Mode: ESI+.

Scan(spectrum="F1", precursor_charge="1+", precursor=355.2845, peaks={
    355.2849: (1000, "C21H39O4+ (precursor)"),
    299.2581: (254, "C18H35O3+ loss of C3H4O"),
    281.2474: (107, "C18H33O2+ loss of C3H6O2"),
    263.2371: (247, "C18H31O+ loss of C3H8O3"),
    253.2528: (182, "C17H33O+ loss of C4H6O3"),
    245.2268: (267, "C18H29+ loss of C3H10O4"),
    175.1487: (96, "C13H19+ loss of C8H20O4"),
    163.1485: (111, "C12H19+ loss of C9H20O4"),
    161.1328: (110, "C12H17+ loss of C9H22O4"),
    155.1431: (116, "C10H19O+"),
    151.1123: (98, "C10H15O+"),
    149.1331: (95, "C11H17+"),
    147.1170: (134, "C11H15+"),
    141.1275: (596, "C9H17O+"),
    137.1325: (128, "C10H17+"),
    135.1170: (110, "C10H15+"),
    133.1014: (163, "C10H13+"),
    123.1169: (388, "C9H15+"),
    121.1013: (135, "C9H13+"),
    119.0857: (123, "C9H11+"),
    111.1169: (246, "C8H15+"),
    109.1014: (369, "C8H13+"),
    107.0856: (205, "C8H11+"),
    97.1013: (466, "C7H13+"),
    95.0856: (606, "C7H11+"),
    83.0857: (379, "C6H11+"),
    81.0701: (745, "C6H9+"),
    79.0545: (82, "C6H7+")
})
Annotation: Ion formula C21H39O4+; adduct and structure open. Estimated probability 1.00. Retention time: 326 s.

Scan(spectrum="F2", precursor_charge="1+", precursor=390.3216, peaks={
    355.2848: (1000, "C21H39O4+ loss of H2O + NH3"),
    299.2578: (227, "C18H35O3+ loss of C3H9NO2"),
    281.2464: 69,
    263.2366: (112, "C18H31O+ loss of C3H13NO4"),
    253.2526: (63, "C17H33O+ loss of C4H11NO4"),
    245.2265: (130, "C18H29+ loss of C3H15NO5"),
    235.2423: 42,
    175.1483: 22,
    161.1325: (48, "C12H17+"),
    155.1432: (143, "C10H19O+"),
    151.1118: 37,
    147.1172: (55, "C11H15+"),
    141.1277: (88, "C9H17O+"),
    137.1325: (43, "C10H17+"),
    135.1171: 37,
    133.1012: (49, "C10H13+"),
    125.1327: 21,
    123.1168: (86, "C9H15+"),
    121.1014: 39,
    111.1169: (76, "C8H15+"),
    109.1013: (139, "C8H13+"),
    107.0856: (51, "C8H11+"),
    97.1014: (135, "C7H13+"),
    95.0856: (202, "C7H11+"),
    93.0705: 26,
    85.1015: (42, "C6H13+"),
    83.0858: (130, "C6H11+"),
    81.0702: (201, "C6H9+")
})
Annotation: Ion formula C21H44NO5+; adduct and structure open. Estimated probability 1.00. Retention time: 327 s.

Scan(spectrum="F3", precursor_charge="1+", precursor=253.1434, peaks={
    253.1423: (182, "C14H21O4+ (precursor)"),
    235.2060: 23,
    225.1486: 22,
    221.1175: (942, "C13H17O3+ loss of CH4O"),
    217.1956: 52,
    197.1162: 20,
    193.1225: (1000, "C12H17O2+ loss of C2H4O2"),
    175.1117: 25,
    165.1269: 29,
    165.0550: (189, "C9H9O3+ loss of C5H12O"),
    161.1328: 19,
    151.1117: 26,
    137.1326: 21,
    137.0964: 19,
    137.0597: (163, "C8H9O2+ loss of C6H12O2"),
    135.1163: 25,
    135.0807: (44, "C9H11O+ loss of C5H10O3"),
    133.1011: (67, "C10H13+ loss of C4H8O4"),
    123.1170: (54, "C9H15+ loss of C5H6O4"),
    121.1014: 29,
    119.0856: 29,
    115.0392: (53, "C5H7O3+ loss of C9H14O"),
    109.1012: (86, "C8H13+ loss of C6H8O4"),
    97.1015: 25,
    95.0855: (162, "C7H11+ loss of C7H10O4"),
    93.0700: 23,
    83.0857: (83, "C6H11+ loss of C8H10O4"),
    81.0702: (92, "C6H9+ loss of C8H12O4")
})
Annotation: C14H21O4+; most likely C14H20O4 as [M+H]+. No structure assigned. Estimated probability 0.96. Retention time: 327 s.
Structure candidates for C14H20O4 [M+H]+, most likely first: 0.09 COC(=O)CCC(=O)C1=C(C)C(=O)CCC1(C)C (in silico) | 0.07 COC(=O)C1(C)CC2C(=O)CC1(C)C(=O)C2(C)C | 0.84 none of these

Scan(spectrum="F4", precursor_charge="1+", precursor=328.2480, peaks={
    311.2583: 79,
    311.2215: (117, "C18H31O4+ loss of NH3"),
    293.2478: 263,
    293.2164: 15,
    286.1427: 43,
    275.2372: 63,
    255.1591: (724, "C14H23O4+ loss of C4H11N"),
    237.1489: 18,
    195.1381: (1000, "C12H19O2+ loss of C6H15NO2"),
    193.1593: (40, "C13H21O+ loss of C5H13NO3"),
    191.1431: 17,
    167.1430: (42, "C11H19O+ loss of C7H15NO3"),
    151.1483: (51, "C11H19+ loss of C7H15NO4"),
    149.1328: (67, "C11H17+ loss of C7H17NO4"),
    139.0753: 32,
    137.0963: 16,
    135.1169: 31,
    134.0685: 16,
    133.1009: 17,
    133.0650: 15,
    123.1171: 31,
    121.1012: 29,
    109.1012: (98, "C8H13+"),
    107.0855: (44, "C8H11+"),
    97.1013: 17,
    95.0855: (78, "C7H11+"),
    81.0700: (43, "C6H9+"),
    80.9481: 18
})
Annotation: Ion formula C18H34NO4+; adduct and structure open. Estimated probability 0.99. Retention time: 328 s.

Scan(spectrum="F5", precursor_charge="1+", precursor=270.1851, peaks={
    270.1852: (841, "C18H24NO+ (precursor)"),
    242.1905: (1000, "C17H24N+ loss of CO"),
    214.1592: (204, "C15H20N+ loss of C3H4O"),
    200.1435: (214, "C14H18N+ loss of C4H6O"),
    199.1353: 15,
    184.1123: (53, "C13H14N+ loss of C5H10O"),
    172.1122: (71, "C12H14N+ loss of C6H10O"),
    149.1327: 16,
    110.1050: 15,
    109.1015: 15,
    107.0859: 12
})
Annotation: C18H24NO+; most likely C18H23NO as [M+H]+. No structure assigned. Estimated probability 0.81. Retention time: 328 s.

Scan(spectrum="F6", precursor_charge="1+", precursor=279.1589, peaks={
    261.2206: 19,
    261.1639: 126,
    249.1638: 180,
    246.1405: 79,
    243.2106: 13,
    235.1483: 71,
    234.1405: 10,
    220.1248: 27,
    175.1488: 12,
    167.0336: 11,
    159.1173: 12,
    159.0802: 14,
    149.0235: (1000, "C8H5O3+ loss of C8H18O"),
    143.0856: (47, "C11H11+ loss of C5H12O4"),
    135.1167: 10,
    123.1166: 11,
    121.1013: 14,
    119.0856: (111, "C9H11+ loss of C7H12O4"),
    109.1012: 14,
    95.0855: 22,
    81.0700: 19,
    80.9480: 53
})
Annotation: C16H23O4+; most likely C16H22O4 as [M+H]+. No structure assigned. Class: Benzene and substituted derivatives. Estimated probability 0.93. Retention time: 332 s.
Structure candidates for C16H22O4 [M+H]+, most likely first: 0.28 Octyl hydrogen phthalate, CCCCCCCCOC(=O)c1ccccc1C(=O)O | 0.07 Dibutyl phthalate, CCCCOC(=O)c1ccccc1C(=O)OCCCC | 0.05 Diisobutyl phthalate, CC(C)COC(=O)c1ccccc1C(=O)OCC(C)C | 0.60 none of these

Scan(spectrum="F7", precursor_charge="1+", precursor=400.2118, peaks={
    372.0292: 16,
    250.1869: 15,
    233.1175: (383, "C14H17O3+ loss of C9H13NO2"),
    160.1159: 15,
    158.0964: 28,
    145.0862: 26,
    133.0649: (1000, "C9H9O+"),
    119.0861: 17,
    113.0599: (81, "C6H9O2+"),
    105.0701: 30,
    101.0598: (76, "C5H9O2+"),
    95.0857: 16,
    83.0493: (230, "C5H7O+")
})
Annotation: C23H30NO5+; most likely C23H26O5 as [M+NH4]+. No structure assigned. Estimated probability 0.94. Retention time: 337 s.

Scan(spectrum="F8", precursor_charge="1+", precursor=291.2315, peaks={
    291.2312: (569, "C19H31O2+ (precursor)"),
    273.2212: (391, "C19H29O+ loss of H2O"),
    255.2109: (618, "C19H27+ loss of 2 H2O"),
    249.1852: (811, "C16H25O2+ loss of C3H6"),
    245.2279: 39,
    231.2112: (79, "C17H27+ loss of C2H4O2"),
    215.1796: (141, "C16H23+ loss of C3H8O2"),
    213.1643: (54, "C16H21+ loss of C3H10O2"),
    199.1482: 289,
    173.1333: (43, "C13H17+ loss of C6H14O2"),
    171.1173: 61,
    157.1013: 39,
    149.1326: (60, "C11H17+ loss of C8H14O2"),
    147.1178: (114, "C11H15+ loss of C8H16O2"),
    135.1170: (233, "C10H15+ loss of C9H16O2"),
    133.1018: (55, "C10H13+ loss of C9H18O2"),
    133.0644: (58, "C9H9O+ loss of C10H22O"),
    131.0860: (42, "C10H11+ loss of C9H20O2"),
    123.1170: 38,
    121.1016: (45, "C9H13+ loss of C10H18O2"),
    119.0853: (62, "C9H11+ loss of C10H20O2"),
    113.0598: (514, "C6H9O2+ loss of C13H22"),
    109.1013: (177, "C8H13+ loss of C11H18O2"),
    107.0856: (70, "C8H11+ loss of C11H20O2"),
    101.0595: 38,
    95.0855: (147, "C7H11+ loss of C12H20O2"),
    93.0700: (41, "C7H9+ loss of C12H22O2"),
    85.0649: (1000, "C5H9O+")
})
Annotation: Ion formula C19H31O2+; adduct and structure open. Estimated probability 1.00. Retention time: 340 s.

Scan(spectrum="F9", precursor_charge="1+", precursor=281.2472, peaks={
    281.2486: (422, "C18H33O2+ (precursor)"),
    263.2372: (238, "C18H31O+ loss of H2O"),
    245.2263: (262, "C18H29+ loss of 2 H2O"),
    189.1647: 147,
    175.1477: 102,
    163.1480: (177, "C12H19+ loss of C6H14O2"),
    161.1325: 184,
    151.1483: (159, "C11H19+ loss of C7H14O2"),
    149.1326: (282, "C11H17+ loss of C7H16O2"),
    147.1171: (296, "C11H15+ loss of C7H18O2"),
    137.1326: (205, "C10H17+ loss of C8H16O2"),
    135.1170: (323, "C10H15+ loss of C8H18O2"),
    133.1015: (292, "C10H13+ loss of C8H20O2"),
    133.0650: 192,
    123.1170: (465, "C9H15+ loss of C9H18O2"),
    121.1013: (232, "C9H13+ loss of C9H20O2"),
    119.0860: (180, "C9H11+ loss of C9H22O2"),
    113.0961: (199, "C7H13O+ loss of C11H20O"),
    111.1168: (272, "C8H15+ loss of C10H18O2"),
    109.1014: (632, "C8H13+ loss of C10H20O2"),
    107.0856: (274, "C8H11+ loss of C10H22O2"),
    99.0806: (353, "C6H11O+ loss of C12H22O"),
    97.1013: (729, "C7H13+ loss of C11H20O2"),
    95.0856: (1000, "C7H11+ loss of C11H22O2"),
    93.0701: (237, "C7H9+ loss of C11H24O2"),
    83.0858: (769, "C6H11+ loss of C12H22O2"),
    82.9450: 161,
    81.0700: (781, "C6H9+")
})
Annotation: Ion formula C18H33O2+; adduct and structure open. Class: Fatty Acyls. Estimated probability 1.00. Retention time: 344 s.

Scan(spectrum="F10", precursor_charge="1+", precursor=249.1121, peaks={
    249.1130: (109, "C14H17O4+ (precursor)"),
    193.1225: (285, "C12H17O2+ loss of C2O2"),
    151.0755: (119, "C9H11O2+ loss of C5H6O2"),
    137.0601: 37,
    133.0649: (1000, "C9H9O+ loss of C5H8O3"),
    107.0857: (74, "C8H11+ loss of C6H6O4"),
    105.0701: 18,
    99.0442: (70, "C5H7O2+ loss of C9H10O2")
})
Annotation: C14H17O4+; most likely C14H16O4 as [M+H]+. No structure assigned. Estimated probability 0.74. Retention time: 345 s.

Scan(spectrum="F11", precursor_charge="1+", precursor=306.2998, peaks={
    289.2728: 213,
    288.2415: 43,
    127.1482: 28,
    114.0637: 21,
    113.1324: (77, "C8H17+ loss of C9H23NO3"),
    113.0598: 201,
    107.0703: (668, "C4H11O3+ loss of C13H29N"),
    99.1170: (115, "C7H15+"),
    90.9769: 27,
    89.0599: 231,
    85.1013: (1000, "C6H13+")
})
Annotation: C17H40NO3+; most likely C17H36O3 as [M+NH4]+. No structure assigned. Estimated probability 0.92. Retention time: 346 s.
Structure candidates for C17H36O3 [M+NH4]+, most likely first: 0.16 2-(2-tridecoxyethoxy)ethanol, CCCCCCCCCCCCCOCCOCCO | 0.08 2-[2-(11-methyldodecoxy)ethoxy]ethanol, CC(C)CCCCCCCCCCOCCOCCO | 0.03 CCC(C)CCCCCCCCCOCCOCCO (in silico) | 0.73 none of these

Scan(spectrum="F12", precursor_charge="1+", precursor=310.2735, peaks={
    293.2479: (406, "C19H33O2+ loss of NH3"),
    292.2641: (183, "C19H34NO+ loss of H2O"),
    275.2370: (649, "C19H31O+ loss of H2O + NH3"),
    260.2432: 31,
    257.2265: (1000, "C19H29+ loss of 2 H2O + NH3"),
    231.2109: (65, "C17H27+ loss of C2H9NO2"),
    201.1639: 158,
    181.0864: 151,
    177.1634: 33,
    175.1482: 60,
    151.1485: (57, "C11H19+ loss of C8H17NO2"),
    149.1331: (46, "C11H17+ loss of C8H19NO2"),
    149.0598: 54,
    147.1170: 35,
    145.1013: 38,
    135.1164: (108, "C10H15+ loss of C9H21NO2"),
    133.1012: 31,
    124.0761: 38,
    121.1012: 35,
    119.0853: (51, "C9H11+ loss of C10H25NO2"),
    109.1013: (149, "C8H13+"),
    107.0492: (113, "C7H7O+"),
    97.1014: 30,
    95.0857: (161, "C7H11+"),
    81.0699: (125, "C6H9+"),
    80.9482: 38
})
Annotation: Ion formula C19H36NO2+; adduct and structure open. Class: Steroids and steroid derivatives. Estimated probability 1.00. Retention time: 346 s.
Structure candidates for C19H32O2 [M+NH4]+, most likely first: 0.17 Androstane-3,17-diol, CC12CCC3C(CCC4CC(O)CCC43C)C1CCC2O | 0.06 CC12CCC3C(CCC4CC(O)CCC43C)C1CC(O)C2 | 0.06 CC(=O)C1(C)CCC2C(CCC3CC(O)CCC32C)C1C | 0.71 none of these

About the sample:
Organism or sample type: Homo sapiens
MS platform: Q Exactive
Preparation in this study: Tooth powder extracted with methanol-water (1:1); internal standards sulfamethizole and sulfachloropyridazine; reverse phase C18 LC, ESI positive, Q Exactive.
This injection: material: tooth powder; extract: methanol-water (1:1); method: C18 reverse phase, ESI positive, Q Exactive; clinical group: no disease reported
Dataset: phase2 1000 teeth
